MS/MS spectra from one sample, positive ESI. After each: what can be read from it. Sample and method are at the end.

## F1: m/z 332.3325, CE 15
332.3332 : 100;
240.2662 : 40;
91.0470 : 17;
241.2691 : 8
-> [M]+ of C23H42N: Benzyl-dimethyl-tetradecylammonium, CCCCCCCCCCCCCC[N+](C)(C)Cc1ccccc1, or an isomer much like it. Class: Benzene and substituted derivatives. Estimated probability 0.97. Retention 0.8 min.
Ranked candidates for C23H42N [M]+: Benzyl-dimethyl-tetradecylammonium, CCCCCCCCCCCCCC[N+](C)(C)Cc1ccccc1: 97%; not listed: 3%

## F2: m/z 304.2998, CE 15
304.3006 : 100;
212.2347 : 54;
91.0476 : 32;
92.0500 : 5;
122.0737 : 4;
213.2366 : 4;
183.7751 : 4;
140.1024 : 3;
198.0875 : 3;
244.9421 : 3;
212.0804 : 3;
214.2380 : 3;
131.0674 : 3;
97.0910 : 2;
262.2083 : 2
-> [M]+ of C21H38N: Benzododecinium, CCCCCCCCCCCC[N+](C)(C)Cc1ccccc1, or an isomer much like it. Class: Benzene and substituted derivatives. Estimated probability 0.90. Retention 0.8 min.
Ranked candidates for C21H38N [M]+: Benzododecinium, CCCCCCCCCCCC[N+](C)(C)Cc1ccccc1: 46%; not listed: 54%

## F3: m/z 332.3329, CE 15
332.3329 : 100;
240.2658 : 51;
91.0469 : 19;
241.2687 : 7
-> [M]+ of C23H42N: Benzyl-dimethyl-tetradecylammonium, CCCCCCCCCCCCCC[N+](C)(C)Cc1ccccc1, or an isomer much like it. Class: Benzene and substituted derivatives. Estimated probability 0.97. Retention 0.8 min.
Ranked candidates for C23H42N [M]+: Benzyl-dimethyl-tetradecylammonium, CCCCCCCCCCCCCC[N+](C)(C)Cc1ccccc1: 97%; not listed: 3%

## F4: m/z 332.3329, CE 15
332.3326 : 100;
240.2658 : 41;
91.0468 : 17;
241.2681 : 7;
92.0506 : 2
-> [M]+ of C23H42N: Benzyl-dimethyl-tetradecylammonium, CCCCCCCCCCCCCC[N+](C)(C)Cc1ccccc1, or an isomer much like it. Class: Benzene and substituted derivatives. Estimated probability 0.97. Retention 0.8 min.
Ranked candidates for C23H42N [M]+: Benzyl-dimethyl-tetradecylammonium, CCCCCCCCCCCCCC[N+](C)(C)Cc1ccccc1: 97%; not listed: 3%

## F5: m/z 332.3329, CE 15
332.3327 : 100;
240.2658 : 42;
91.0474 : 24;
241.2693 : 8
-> [M]+ of C23H42N: Benzyl-dimethyl-tetradecylammonium, CCCCCCCCCCCCCC[N+](C)(C)Cc1ccccc1, or an isomer much like it. Class: Benzene and substituted derivatives. Estimated probability 0.97. Retention 0.9 min.
Ranked candidates for C23H42N [M]+: Benzyl-dimethyl-tetradecylammonium, CCCCCCCCCCCCCC[N+](C)(C)Cc1ccccc1: 97%; not listed: 3%

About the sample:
Mass spectrometer: Waters SYNAPT G2-S
